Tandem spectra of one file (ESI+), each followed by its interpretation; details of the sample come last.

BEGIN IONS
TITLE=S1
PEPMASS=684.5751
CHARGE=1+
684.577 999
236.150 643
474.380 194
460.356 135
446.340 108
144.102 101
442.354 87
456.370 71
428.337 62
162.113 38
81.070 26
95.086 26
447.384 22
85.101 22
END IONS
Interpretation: Lipid: DGTS 30:0 (C40H77NO7, [M+H]+). Retention time: 10.1 min.
Annotated peaks: 81.070: C6H9+; 95.086: C7H11+; 144.102: C7H14NO2+; 162.113: C7H16NO3+; 236.150: C10H22NO5+; 428.337: C24H46NO5+; 442.354: C25H48NO5+; 456.370: C26H50NO5+; 474.380: C26H52NO6+; 684.577: precursor

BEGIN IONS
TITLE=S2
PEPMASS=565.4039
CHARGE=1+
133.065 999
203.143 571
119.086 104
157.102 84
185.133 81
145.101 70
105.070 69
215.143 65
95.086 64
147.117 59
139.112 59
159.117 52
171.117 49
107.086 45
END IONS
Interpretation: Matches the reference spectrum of Canthaxanthin (Euglenanone). Formula C40H52O2, ion [M+H]+, structure CC(C=CC=C(C)C=CC1=C(C)C(=O)CCC1(C)C)=CC=CC=C(C)C=CC=C(C)C=CC1=C(C)C(=O)CCC1(C)C. Retention time: 10.1 min.
Annotated peaks: 95.086: C7H11+; 105.070: C8H9+; 107.086: C8H11+; 119.086: C9H11+; 133.065: C9H9O+; 139.112: C9H15O+; 145.101: C11H13+; 147.117: C11H15+; 157.102: C12H13+; 159.117: C12H15+; 171.117: C13H15+; 185.133: C14H17+; 203.143: C14H19O+; 215.143: C15H19O+

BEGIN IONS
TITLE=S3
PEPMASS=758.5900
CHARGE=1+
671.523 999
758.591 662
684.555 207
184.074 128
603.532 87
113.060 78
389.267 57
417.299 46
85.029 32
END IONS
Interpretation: C46H80NO7+ fits the precursor and fragments; [M+H]+ of C46H79NO7. Structure not assigned. Retention time: 10.2 min.
Annotated peaks: 113.060: C6H9O2+; 184.074: C9H12O4+•; 417.299: C26H41O4+; 671.523: C42H71O6+ (loss of C4H9NO); 684.555: C43H74NO5+ (loss of C3H6O2); 758.591: precursor

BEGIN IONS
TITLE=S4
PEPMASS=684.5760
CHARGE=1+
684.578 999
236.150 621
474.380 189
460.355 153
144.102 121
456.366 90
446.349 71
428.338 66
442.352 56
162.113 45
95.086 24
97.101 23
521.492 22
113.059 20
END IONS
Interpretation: Lipid: DGTS 30:0 (C40H77NO7, [M+H]+). Retention time: 10.2 min.
Annotated peaks: 144.102: C7H14NO2+; 162.113: C7H16NO3+; 236.150: C10H22NO5+; 428.338: C24H46NO5+; 442.352: C25H48NO5+; 446.349: C24H48NO6+; 474.380: C26H52NO6+; 684.578: precursor

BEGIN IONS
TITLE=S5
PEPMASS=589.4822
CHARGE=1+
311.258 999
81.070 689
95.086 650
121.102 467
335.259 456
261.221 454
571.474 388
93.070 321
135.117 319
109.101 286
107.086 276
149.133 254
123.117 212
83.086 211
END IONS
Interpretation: The ion is C37H65O5+. Retention time: 10.2 min.
Annotated peaks: 81.070: C6H9+; 83.086: C6H11+; 93.070: C7H9+; 95.086: C7H11+; 107.086: C8H11+; 109.101: C8H13+; 121.102: C9H13+; 123.117: C9H15+; 135.117: C10H15+; 149.133: C11H17+; 261.221: C18H29O+; 311.258: C19H35O3+; 335.259: C21H35O3+; 571.474: C37H63O4+ (loss of H2O)

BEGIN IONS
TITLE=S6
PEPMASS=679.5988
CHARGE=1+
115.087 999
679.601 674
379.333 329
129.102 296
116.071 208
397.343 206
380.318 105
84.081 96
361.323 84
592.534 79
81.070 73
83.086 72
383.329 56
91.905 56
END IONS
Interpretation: C41H79N2O5+; most likely C41H78N2O5 as [M+H]+. No structure assigned. Retention time: 10.4 min.
Annotated peaks: 81.070: C6H9+; 83.086: C6H11+; 84.081: C5H10N+; 115.087: C5H11N2O+; 116.071: C5H10NO2+; 129.102: C6H13N2O+; 361.323: C23H41N2O+; 379.333: C23H43N2O2+; 380.318: C23H42NO3+; 383.329: C22H43N2O3+; 397.343: C23H45N2O3+; 679.601: precursor
Candidates for C41H78N2O5 [M+H]+, with the chance of each: CCCCCCCCC=CCCCCCCCC(=O)OC(CCCCCCCCCCCCCCC)CC(=O)NC(CCCN)C(=O)O (in silico) (0.10); CCCCCCCCC=CCCCCCCCC(=O)OC(CCCCCCCCC)CCCCCCCC(=O)NC(CCCN)C(=O)O (0.10); something else (0.80)

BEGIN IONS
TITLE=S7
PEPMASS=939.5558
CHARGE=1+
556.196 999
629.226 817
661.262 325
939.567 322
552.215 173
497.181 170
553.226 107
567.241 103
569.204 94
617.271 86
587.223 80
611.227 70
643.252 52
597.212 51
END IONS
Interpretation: No confident match or formula. Retention time: 10.5 min.

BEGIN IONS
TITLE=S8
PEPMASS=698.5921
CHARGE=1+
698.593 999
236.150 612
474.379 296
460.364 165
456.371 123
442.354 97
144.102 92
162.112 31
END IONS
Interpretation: Fragments are those of a DGTS or DGTA betaine lipid. Mass fits DGTS 31:0, C41H79NO7, as [M+H]+. Retention time: 10.7 min.
Annotated peaks: 144.102: C7H14NO2+; 162.112: C7H16NO3+; 236.150: C10H22NO5+; 442.354: C25H48NO5+; 456.371: C26H50NO5+; 460.364: C25H50NO6+; 474.379: C26H52NO6+; 698.593: precursor

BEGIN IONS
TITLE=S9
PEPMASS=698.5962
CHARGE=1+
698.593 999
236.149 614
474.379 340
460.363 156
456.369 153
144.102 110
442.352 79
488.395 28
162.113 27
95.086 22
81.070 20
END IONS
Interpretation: Level 3: DGTS 31:0 | C41H79NO7 | [M+H]+. Retention time: 10.9 min.
Annotated peaks: 144.102: C7H14NO2+; 162.113: C7H16NO3+; 236.149: C10H22NO5+; 442.352: C25H48NO5+; 456.369: C26H50NO5+; 460.363: C25H50NO6+; 474.379: C26H52NO6+; 488.395: C27H54NO6+; 698.593: precursor

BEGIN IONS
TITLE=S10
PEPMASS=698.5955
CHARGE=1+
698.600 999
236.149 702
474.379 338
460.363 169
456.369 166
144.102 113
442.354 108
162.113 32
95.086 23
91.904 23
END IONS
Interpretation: Fragments are those of a DGTS or DGTA betaine lipid. Mass fits DGTS 31:0, C41H79NO7, as [M+H]+. Only the total of carbons and double bonds is known. Retention time: 11.0 min.
Annotated peaks: 144.102: C7H14NO2+; 162.113: C7H16NO3+; 236.149: C10H22NO5+; 442.354: C25H48NO5+; 456.369: C26H50NO5+; 460.363: C25H50NO6+; 474.379: C26H52NO6+; 698.600: precursor

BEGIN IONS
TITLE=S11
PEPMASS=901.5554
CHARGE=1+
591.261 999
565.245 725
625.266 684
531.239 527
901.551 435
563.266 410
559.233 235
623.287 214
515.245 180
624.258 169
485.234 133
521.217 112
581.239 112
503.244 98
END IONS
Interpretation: Unassigned. Retention time: 11.1 min.

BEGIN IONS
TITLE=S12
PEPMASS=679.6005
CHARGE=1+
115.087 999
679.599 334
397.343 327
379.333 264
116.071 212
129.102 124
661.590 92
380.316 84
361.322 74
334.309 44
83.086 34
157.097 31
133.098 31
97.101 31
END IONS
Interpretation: C41H79N2O5+; most likely C41H78N2O5 as [M+H]+. No structure assigned. Likely class: Carboxylic acids and derivatives. Retention time: 11.1 min.
Annotated peaks: 115.087: C5H11N2O+; 116.071: C5H10NO2+; 129.102: C6H13N2O+; 361.322: C23H41N2O+; 379.333: C23H43N2O2+; 380.316: C23H42NO3+; 397.343: C23H45N2O3+; 661.590: C41H77N2O4+ (loss of H2O); 679.599: precursor
Candidates for C41H78N2O5 [M+H]+, with the chance of each: CCCCCCCCC=CCCCCCCCC(=O)OC(CCCCCCCCCCCCCCC)CC(=O)NC(CCCN)C(=O)O (in silico) (0.10); CCCCCCCCC=CCCCCCCCC(=O)OC(CCCCCCCCC)CCCCCCCC(=O)NC(CCCN)C(=O)O (0.10); something else (0.80)

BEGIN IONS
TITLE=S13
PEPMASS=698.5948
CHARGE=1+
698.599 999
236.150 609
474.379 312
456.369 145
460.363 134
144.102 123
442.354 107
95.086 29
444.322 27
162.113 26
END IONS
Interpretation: DGTS or DGTA betaine lipid; DGTS 31:0; C41H79NO7; [M+H]+. Retention time: 11.1 min.
Annotated peaks: 95.086: C7H11+; 144.102: C7H14NO2+; 162.113: C7H16NO3+; 236.150: C10H22NO5+; 442.354: C25H48NO5+; 456.369: C26H50NO5+; 460.363: C25H50NO6+; 474.379: C26H52NO6+; 698.599: precursor

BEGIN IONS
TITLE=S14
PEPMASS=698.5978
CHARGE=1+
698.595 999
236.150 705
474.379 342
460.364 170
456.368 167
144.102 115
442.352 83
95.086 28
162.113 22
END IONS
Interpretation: Best ion formula, uncertain: C41H80NO7+. Retention time: 11.1 min.
Annotated peaks: 144.102: C7H14NO2+; 236.150: C10H22NO5+; 442.352: C25H48NO5+; 456.368: C26H50NO5+; 460.364: C25H50NO6+; 474.379: C26H52NO6+; 698.595: precursor

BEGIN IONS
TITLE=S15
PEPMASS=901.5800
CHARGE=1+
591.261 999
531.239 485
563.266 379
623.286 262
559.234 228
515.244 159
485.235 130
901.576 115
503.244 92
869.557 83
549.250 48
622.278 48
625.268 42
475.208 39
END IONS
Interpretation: C56H77N4O6+; most likely C56H76N4O6 as [M+H]+. No structure assigned. Retention time: 11.1 min.
Annotated peaks: 531.239: C33H31N4O3+; 549.250: C33H33N4O4+; 559.234: C34H31N4O4+; 563.266: C34H35N4O4+; 591.261: C35H35N4O5+; 623.286: C36H39N4O6+; 869.557: C55H73N4O5+ (loss of CH4O); 901.576: precursor

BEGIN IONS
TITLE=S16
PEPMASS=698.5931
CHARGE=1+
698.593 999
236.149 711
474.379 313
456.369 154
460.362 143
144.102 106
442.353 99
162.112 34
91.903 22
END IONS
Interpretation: Fragments are those of a DGTS or DGTA betaine lipid. Mass fits DGTS 31:0, C41H79NO7, as [M+H]+. Retention time: 11.2 min.
Annotated peaks: 144.102: C7H14NO2+; 162.112: C7H16NO3+; 236.149: C10H22NO5+; 442.353: C25H48NO5+; 456.369: C26H50NO5+; 460.362: C25H50NO6+; 474.379: C26H52NO6+; 698.593: precursor

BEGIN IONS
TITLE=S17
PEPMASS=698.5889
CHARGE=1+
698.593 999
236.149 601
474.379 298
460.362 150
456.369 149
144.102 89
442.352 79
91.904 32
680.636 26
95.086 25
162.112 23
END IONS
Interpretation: Best ion formula, uncertain: C41H80NO7+. Retention time: 11.2 min.
Annotated peaks: 95.086: C7H11+; 144.102: C7H14NO2+; 236.149: C10H22NO5+; 442.352: C25H48NO5+; 456.369: C26H50NO5+; 474.379: C26H52NO6+; 698.593: precursor

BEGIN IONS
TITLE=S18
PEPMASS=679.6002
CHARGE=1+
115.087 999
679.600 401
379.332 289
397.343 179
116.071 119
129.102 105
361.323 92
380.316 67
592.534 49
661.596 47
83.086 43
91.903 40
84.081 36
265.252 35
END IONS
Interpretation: C41H79N2O5+; most likely C41H78N2O5 as [M+H]+. No structure assigned. Likely class: Carboxylic acids and derivatives. Retention time: 11.2 min.
Annotated peaks: 83.086: C6H11+; 115.087: C5H11N2O+; 116.071: C5H10NO2+; 129.102: C6H13N2O+; 361.323: C23H41N2O+; 379.332: C23H43N2O2+; 380.316: C23H42NO3+; 397.343: C23H45N2O3+; 679.600: precursor
Candidates for C41H78N2O5 [M+H]+, with the chance of each: CCCCCCCCC=CCCCCCCCC(=O)OC(CCCCCCCCCCCCCCC)CC(=O)NC(CCCN)C(=O)O (in silico) (0.10); CCCCCCCCC=CCCCCCCCC(=O)OC(CCCCCCCCC)CCCCCCCC(=O)NC(CCCN)C(=O)O (0.10); something else (0.80)

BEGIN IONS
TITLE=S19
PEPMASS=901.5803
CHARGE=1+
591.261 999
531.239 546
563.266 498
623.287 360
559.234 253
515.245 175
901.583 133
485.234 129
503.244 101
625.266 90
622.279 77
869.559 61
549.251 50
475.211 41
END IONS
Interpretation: C56H77N4O6+; most likely C56H76N4O6 as [M+H]+. No structure assigned. Likely class: Tetrapyrroles and derivatives. Retention time: 11.2 min.
Annotated peaks: 475.211: C29H31O6+; 531.239: C33H31N4O3+; 549.251: C33H33N4O4+; 559.234: C34H31N4O4+; 563.266: C34H35N4O4+; 591.261: C35H35N4O5+; 623.287: C36H39N4O6+; 869.559: C55H73N4O5+ (loss of CH4O); 901.583: precursor

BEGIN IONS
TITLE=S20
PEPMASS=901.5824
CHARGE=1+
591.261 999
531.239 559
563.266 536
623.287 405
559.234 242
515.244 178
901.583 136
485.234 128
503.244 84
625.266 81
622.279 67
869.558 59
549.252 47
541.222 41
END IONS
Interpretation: C56H77N4O6+; most likely C56H76N4O6 as [M+H]+. No structure assigned. Retention time: 11.2 min.
Annotated peaks: 531.239: C33H31N4O3+; 559.234: C34H31N4O4+; 563.266: C34H35N4O4+; 591.261: C35H35N4O5+; 623.287: C36H39N4O6+; 869.558: C55H73N4O5+ (loss of CH4O); 901.583: precursor

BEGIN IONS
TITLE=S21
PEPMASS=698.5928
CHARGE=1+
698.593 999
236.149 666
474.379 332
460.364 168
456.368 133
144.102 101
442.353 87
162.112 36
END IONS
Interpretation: Lipid: DGTS 31:0 (C41H79NO7, [M+H]+). Retention time: 11.3 min.
Annotated peaks: 144.102: C7H14NO2+; 162.112: C7H16NO3+; 236.149: C10H22NO5+; 442.353: C25H48NO5+; 456.368: C26H50NO5+; 460.364: C25H50NO6+; 474.379: C26H52NO6+; 698.593: precursor

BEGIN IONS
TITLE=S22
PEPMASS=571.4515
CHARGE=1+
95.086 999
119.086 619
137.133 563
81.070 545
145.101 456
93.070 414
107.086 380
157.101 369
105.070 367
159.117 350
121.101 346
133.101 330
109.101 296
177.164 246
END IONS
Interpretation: C40H59O2+; most likely C40H58O2 as [M+H]+. No structure assigned. Likely class: Prenol lipids. Retention time: 11.3 min.
Annotated peaks: 81.070: C6H9+; 93.070: C7H9+; 95.086: C7H11+; 105.070: C8H9+; 107.086: C8H11+; 109.101: C8H13+; 119.086: C9H11+; 121.101: C9H13+; 133.101: C10H13+; 137.133: C10H17+; 145.101: C11H13+; 157.101: C12H13+; 159.117: C12H15+; 177.164: C13H21+

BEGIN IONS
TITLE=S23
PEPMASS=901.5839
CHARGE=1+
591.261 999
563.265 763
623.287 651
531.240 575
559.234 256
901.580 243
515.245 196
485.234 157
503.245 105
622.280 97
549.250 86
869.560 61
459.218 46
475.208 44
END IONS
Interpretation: C56H77N4O6+; most likely C56H76N4O6 as [M+H]+. No structure assigned. Retention time: 11.3 min.
Annotated peaks: 475.208: C36H27O+; 531.240: C33H31N4O3+; 549.250: C33H33N4O4+; 559.234: C34H31N4O4+; 563.265: C34H35N4O4+; 591.261: C35H35N4O5+; 623.287: C36H39N4O6+; 869.560: C55H73N4O5+ (loss of CH4O); 901.580: precursor

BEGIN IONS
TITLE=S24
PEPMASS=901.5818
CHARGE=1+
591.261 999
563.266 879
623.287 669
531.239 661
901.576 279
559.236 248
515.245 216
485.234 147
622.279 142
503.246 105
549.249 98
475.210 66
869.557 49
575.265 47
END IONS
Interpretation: C56H77N4O6+; most likely C56H76N4O6 as [M+H]+. No structure assigned. Retention time: 11.4 min.
Annotated peaks: 503.246: C32H31N4O2+; 531.239: C33H31N4O3+; 549.249: C33H33N4O4+; 559.236: C34H31N4O4+; 563.266: C34H35N4O4+; 575.265: C35H35N4O4+; 591.261: C35H35N4O5+; 622.279: C36H38N4O6+•; 623.287: C36H39N4O6+; 869.557: C55H73N4O5+ (loss of CH4O); 901.576: precursor

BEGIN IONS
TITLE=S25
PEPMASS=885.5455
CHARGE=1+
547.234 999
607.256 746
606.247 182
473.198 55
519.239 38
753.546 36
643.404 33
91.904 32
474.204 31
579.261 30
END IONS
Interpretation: No confident match or formula. Retention time: 11.4 min.

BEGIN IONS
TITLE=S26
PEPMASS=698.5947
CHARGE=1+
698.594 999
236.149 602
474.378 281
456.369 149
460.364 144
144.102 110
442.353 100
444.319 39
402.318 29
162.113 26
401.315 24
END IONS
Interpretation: Fragments are those of a DGTS or DGTA betaine lipid. Mass fits DGTS 31:0, C41H79NO7, as [M+H]+. Retention time: 11.4 min.
Annotated peaks: 144.102: C7H14NO2+; 162.113: C7H16NO3+; 236.149: C10H22NO5+; 442.353: C25H48NO5+; 456.369: C26H50NO5+; 460.364: C25H50NO6+; 474.378: C26H52NO6+; 698.594: precursor

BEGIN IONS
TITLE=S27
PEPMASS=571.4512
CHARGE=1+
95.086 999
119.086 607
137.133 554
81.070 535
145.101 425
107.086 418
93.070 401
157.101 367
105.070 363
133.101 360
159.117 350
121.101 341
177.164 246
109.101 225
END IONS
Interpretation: Best ion formula, uncertain: C40H59O2+. Retention time: 11.4 min.
Annotated peaks: 81.070: C6H9+; 93.070: C7H9+; 95.086: C7H11+; 105.070: C8H9+; 107.086: C8H11+; 109.101: C8H13+; 119.086: C9H11+; 121.101: C9H13+; 133.101: C10H13+; 137.133: C10H17+; 145.101: C11H13+; 157.101: C12H13+; 159.117: C12H15+; 177.164: C13H21+

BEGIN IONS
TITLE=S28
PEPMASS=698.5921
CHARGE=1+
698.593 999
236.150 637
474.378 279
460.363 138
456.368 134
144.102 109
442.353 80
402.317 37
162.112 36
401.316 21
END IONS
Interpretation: Fragments are those of a DGTS or DGTA betaine lipid. Mass fits DGTS 31:0, C41H79NO7, as [M+H]+. Retention time: 11.5 min.
Annotated peaks: 144.102: C7H14NO2+; 162.112: C7H16NO3+; 236.150: C10H22NO5+; 442.353: C25H48NO5+; 456.368: C26H50NO5+; 460.363: C25H50NO6+; 474.378: C26H52NO6+; 698.593: precursor

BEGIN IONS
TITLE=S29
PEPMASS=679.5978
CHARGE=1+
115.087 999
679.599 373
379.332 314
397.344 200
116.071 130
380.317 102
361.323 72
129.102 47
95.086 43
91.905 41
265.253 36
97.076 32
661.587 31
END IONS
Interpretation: C41H79N2O5+; most likely C41H78N2O5 as [M+H]+. No structure assigned. Retention time: 11.5 min.
Annotated peaks: 95.086: C7H11+; 115.087: C5H11N2O+; 116.071: C5H10NO2+; 129.102: C6H13N2O+; 361.323: C23H41N2O+; 379.332: C23H43N2O2+; 380.317: C23H42NO3+; 397.344: C23H45N2O3+; 679.599: precursor
Candidates for C41H78N2O5 [M+H]+, with the chance of each: CCCCCCCCC=CCCCCCCCC(=O)OC(CCCCCCCCCCCCCCC)CC(=O)NC(CCCN)C(=O)O (in silico) (0.10); CCCCCCCCC=CCCCCCCCC(=O)OC(CCCCCCCCC)CCCCCCCC(=O)NC(CCCN)C(=O)O (0.10); something else (0.80)

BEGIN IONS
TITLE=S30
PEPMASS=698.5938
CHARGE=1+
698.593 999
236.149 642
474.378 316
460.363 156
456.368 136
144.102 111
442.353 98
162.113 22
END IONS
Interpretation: DGTS 31:0, C41H79NO7, [M+H]+; DGTS or DGTA betaine lipid by its class-specific fragments. Retention time: 11.6 min.
Annotated peaks: 144.102: C7H14NO2+; 236.149: C10H22NO5+; 442.353: C25H48NO5+; 456.368: C26H50NO5+; 460.363: C25H50NO6+; 474.378: C26H52NO6+; 698.593: precursor

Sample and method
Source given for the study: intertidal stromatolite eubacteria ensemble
Acquired on: Q Exactive
Preparation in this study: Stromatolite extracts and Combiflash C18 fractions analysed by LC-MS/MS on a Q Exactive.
Flag: 10
Setting: intertidal pool
Material: stromatolite
Dataset: South African Stromatolites 03/18 Scoenmakerskop
